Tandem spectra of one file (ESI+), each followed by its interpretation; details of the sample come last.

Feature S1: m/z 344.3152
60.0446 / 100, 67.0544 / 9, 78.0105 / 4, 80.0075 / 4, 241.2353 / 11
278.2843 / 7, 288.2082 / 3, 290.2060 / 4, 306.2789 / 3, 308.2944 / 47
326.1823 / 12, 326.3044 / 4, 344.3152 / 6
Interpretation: Ion C20H42NO3+, likely [M+H]+ of C20H41NO3; structure open. tR 816 s.

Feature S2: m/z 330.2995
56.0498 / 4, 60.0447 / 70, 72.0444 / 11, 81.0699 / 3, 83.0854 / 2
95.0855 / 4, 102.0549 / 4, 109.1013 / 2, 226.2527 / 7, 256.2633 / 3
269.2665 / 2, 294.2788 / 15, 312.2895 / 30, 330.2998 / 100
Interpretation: Assigned ions: 312.2895 C19H38NO2+, 294.2788 C19H36NO+, 95.0855 C7H11+, 72.0444 C3H6NO+, 60.0447 C2H6NO+, 56.0498 C3H6N+. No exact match. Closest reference: Cer 20:0;O3 ([M+H]+ 360.3108), shifted by -30.0106 (-CH2O). Likely C19H39NO3, observed as [M+H]+. The formula is firmer than the structure. tR 817 s.

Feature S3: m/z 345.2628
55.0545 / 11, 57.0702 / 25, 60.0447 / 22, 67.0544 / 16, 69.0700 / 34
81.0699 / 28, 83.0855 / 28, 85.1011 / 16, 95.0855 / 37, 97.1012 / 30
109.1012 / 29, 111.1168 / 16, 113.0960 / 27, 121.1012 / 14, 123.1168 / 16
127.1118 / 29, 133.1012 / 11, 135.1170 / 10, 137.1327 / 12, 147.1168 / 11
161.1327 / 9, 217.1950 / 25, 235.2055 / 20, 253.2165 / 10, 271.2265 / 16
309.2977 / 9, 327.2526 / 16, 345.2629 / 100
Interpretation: Ion C19H37O5+, likely [M+H]+ of C19H36O5; structure open. tR 817 s.

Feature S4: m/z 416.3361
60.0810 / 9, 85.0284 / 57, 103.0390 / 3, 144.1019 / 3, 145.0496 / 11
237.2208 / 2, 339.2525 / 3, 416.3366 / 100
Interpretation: CAR 16:0;O, C23H45NO5, [M+H]+; acylcarnitine by its class-specific fragments. tR 817 s.

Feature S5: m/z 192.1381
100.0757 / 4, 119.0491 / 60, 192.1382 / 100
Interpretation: Losses: C4H11N (diethylamine) to 119.0491. [M+H]+ of DEET (C12H17NO); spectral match. c1c(C)cccc1C(=O)N(CC)CC. Compound class: Benzenoids / Benzene and substituted derivatives. tR 819 s.

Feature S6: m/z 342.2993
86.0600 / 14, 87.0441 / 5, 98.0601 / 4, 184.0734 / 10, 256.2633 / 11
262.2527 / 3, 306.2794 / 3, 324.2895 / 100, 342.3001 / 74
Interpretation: Fragments: 324.2895 C20H38NO2+, 256.2633 C16H34NO+, 98.0601 C5H8NO+, 87.0441 C4H7O2+, 86.0600 C4H8NO+. Composition C20H40NO3+; not identified further. tR 820 s.

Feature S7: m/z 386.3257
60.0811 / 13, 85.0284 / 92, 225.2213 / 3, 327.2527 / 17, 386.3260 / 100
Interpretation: Level 3: CAR 15:0 | C22H43NO4 | [M+H]+. Branching and the place of the chain on the backbone are not determined. tR 820 s.

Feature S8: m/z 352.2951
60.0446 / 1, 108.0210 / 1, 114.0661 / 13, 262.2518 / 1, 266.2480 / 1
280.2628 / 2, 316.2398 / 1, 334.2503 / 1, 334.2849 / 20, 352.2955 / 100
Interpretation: C20H38N3O2+ fits the precursor and fragments; [M+H]+ of C20H37N3O2. Structure not assigned. tR 820 s.

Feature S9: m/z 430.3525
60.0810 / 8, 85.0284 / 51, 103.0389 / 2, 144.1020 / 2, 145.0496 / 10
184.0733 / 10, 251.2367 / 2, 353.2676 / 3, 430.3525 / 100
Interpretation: acylcarnitine; CAR 17:0;O; C24H47NO5; [M+H]+. tR 822 s.

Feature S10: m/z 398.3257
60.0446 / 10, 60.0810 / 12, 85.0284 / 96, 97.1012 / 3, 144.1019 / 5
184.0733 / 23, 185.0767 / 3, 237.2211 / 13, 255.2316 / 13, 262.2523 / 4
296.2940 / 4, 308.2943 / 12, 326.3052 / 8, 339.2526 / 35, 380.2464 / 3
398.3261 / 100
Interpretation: Level 3: CAR 16:1 | C23H43NO4 | [M+H]+. Double-bond position and branching are not determined. tR 822 s.

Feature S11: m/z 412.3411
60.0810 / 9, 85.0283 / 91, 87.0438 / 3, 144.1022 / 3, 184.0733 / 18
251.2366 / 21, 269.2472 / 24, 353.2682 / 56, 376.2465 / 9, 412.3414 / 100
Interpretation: acylcarnitine; CAR 17:1; C24H45NO4; [M+H]+. The chain is known only by its carbons and double bonds. tR 825 s.

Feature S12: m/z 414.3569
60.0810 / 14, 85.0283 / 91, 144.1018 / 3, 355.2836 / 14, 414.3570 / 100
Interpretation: Lipid: CAR 17:0 (C24H47NO4, [M+H]+). tR 826 s.

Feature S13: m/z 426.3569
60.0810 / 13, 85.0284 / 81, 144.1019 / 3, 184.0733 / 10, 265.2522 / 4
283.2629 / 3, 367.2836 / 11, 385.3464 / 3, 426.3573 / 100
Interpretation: Composition C25H48NO4+; not identified further. Likely class: Fatty Acyls. tR 827 s.

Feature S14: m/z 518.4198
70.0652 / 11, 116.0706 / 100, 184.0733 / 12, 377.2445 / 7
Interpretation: Best ion formula, uncertain: C32H56NO4+. tR 830 s.

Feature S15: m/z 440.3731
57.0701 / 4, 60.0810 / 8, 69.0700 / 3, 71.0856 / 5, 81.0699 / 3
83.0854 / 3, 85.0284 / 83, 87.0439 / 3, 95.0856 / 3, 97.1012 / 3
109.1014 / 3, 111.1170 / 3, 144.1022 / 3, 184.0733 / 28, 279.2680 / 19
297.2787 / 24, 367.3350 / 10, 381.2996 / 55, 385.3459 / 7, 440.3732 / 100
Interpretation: Fragment formulas: 381.2996 C23H41O4+, 85.0284 C4H5O2+. Lipid: CAR 19:1 (C26H49NO4, [M+H]+). tR 831 s.

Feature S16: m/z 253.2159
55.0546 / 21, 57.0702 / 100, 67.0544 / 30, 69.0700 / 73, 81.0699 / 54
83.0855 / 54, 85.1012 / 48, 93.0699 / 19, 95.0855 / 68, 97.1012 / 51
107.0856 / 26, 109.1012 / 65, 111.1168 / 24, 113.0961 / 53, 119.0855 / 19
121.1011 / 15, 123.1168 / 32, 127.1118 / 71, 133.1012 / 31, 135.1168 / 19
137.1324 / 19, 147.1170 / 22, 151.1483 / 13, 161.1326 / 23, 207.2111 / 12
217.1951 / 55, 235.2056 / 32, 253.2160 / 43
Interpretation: Level 3: related to FA 18:1, with -C2H6 (-30.0470 Da). Likely C16H28O2, observed as [M+H]+. The link is tentative. tR 833 s.

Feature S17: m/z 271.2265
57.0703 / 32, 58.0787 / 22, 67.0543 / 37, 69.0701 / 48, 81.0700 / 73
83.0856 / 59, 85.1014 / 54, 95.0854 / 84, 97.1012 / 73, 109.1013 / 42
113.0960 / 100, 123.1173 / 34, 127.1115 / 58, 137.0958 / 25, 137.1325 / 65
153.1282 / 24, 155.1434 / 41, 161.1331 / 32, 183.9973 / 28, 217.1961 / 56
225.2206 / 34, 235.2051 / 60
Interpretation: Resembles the [M+H-H2O]+ spectrum of 9,10-Dihydroxystearic acid (CCCCCCCCC(O)C(O)CCCCCCCC(=O)O, m/z 299.2581); the precursor differs by -C2H4. Ion formula C16H31O3+. The formula is firmer than the structure. tR 833 s.

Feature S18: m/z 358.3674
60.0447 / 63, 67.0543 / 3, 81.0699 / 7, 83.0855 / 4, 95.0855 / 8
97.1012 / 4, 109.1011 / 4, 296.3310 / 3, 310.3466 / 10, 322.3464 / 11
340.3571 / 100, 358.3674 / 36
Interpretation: Assigned ions: 340.3571 C22H46NO+, 322.3464 C22H44N+, 310.3466 C21H44N+, 60.0447 C2H6NO+. Ion C22H48NO2+, likely [M+H]+ of C22H47NO2; structure open. tR 833 s.

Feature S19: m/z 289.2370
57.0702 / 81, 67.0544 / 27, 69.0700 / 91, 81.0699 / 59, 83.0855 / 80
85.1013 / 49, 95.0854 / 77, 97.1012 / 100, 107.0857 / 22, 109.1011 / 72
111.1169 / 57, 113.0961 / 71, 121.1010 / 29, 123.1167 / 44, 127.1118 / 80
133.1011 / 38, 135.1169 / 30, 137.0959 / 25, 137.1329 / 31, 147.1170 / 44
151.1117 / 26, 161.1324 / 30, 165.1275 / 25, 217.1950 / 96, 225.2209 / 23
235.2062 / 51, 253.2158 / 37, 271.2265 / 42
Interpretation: Peaks explained: 217.1950 C16H25+, 97.1012 C7H13+, 69.0700 C5H9+, 57.0702 C4H9+. Composition C16H33O4+; not identified further. tR 833 s.

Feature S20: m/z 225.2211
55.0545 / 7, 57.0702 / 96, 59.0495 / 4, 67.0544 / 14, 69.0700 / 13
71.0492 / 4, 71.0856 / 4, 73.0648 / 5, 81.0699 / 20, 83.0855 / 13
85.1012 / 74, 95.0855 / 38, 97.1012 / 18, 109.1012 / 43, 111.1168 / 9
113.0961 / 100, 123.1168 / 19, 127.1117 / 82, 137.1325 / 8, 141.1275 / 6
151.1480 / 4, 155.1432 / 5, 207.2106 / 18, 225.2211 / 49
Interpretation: Assigned ions: 127.1117 C8H15O+, 113.0961 C7H13O+, 57.0702 C4H9+. Composition C15H29O+; not identified further. Co-elutes with S19, which gives this ion as a fragment: possibly formed in the source. tR 834 s.

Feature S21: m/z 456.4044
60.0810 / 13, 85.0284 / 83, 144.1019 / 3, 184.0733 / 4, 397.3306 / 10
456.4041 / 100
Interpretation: Fragments are those of a acylcarnitine. Mass fits CAR 20:0, C27H53NO4, as [M+H]+. The spectrum gives chain length, not branching or attachment site. tR 834 s.

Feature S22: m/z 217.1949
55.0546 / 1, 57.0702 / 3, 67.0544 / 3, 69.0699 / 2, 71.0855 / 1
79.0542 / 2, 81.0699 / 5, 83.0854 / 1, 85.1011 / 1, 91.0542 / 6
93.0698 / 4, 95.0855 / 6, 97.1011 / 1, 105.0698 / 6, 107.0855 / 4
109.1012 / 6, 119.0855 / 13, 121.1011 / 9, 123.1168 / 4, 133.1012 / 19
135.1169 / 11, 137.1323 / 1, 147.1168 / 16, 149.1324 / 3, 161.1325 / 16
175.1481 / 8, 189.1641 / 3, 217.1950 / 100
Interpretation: Composition C16H25+; not identified further. Co-elutes with S16, which gives this ion as a fragment: possibly formed in the source. tR 834 s.

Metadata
Sample origin: Homo sapiens
Preparation in this study: UHPLC-MS/MS on Vanquish with Q-Exactive Orbitrap, positive polarity, data-dependent MS2 with different intensity/exclusion settings (IE0, IE1, IE2); pooled reference materials.
This injection: method: LC-MS/MS positive, data-dependent MS2 setting IE0; material: vaginal fluid
Study: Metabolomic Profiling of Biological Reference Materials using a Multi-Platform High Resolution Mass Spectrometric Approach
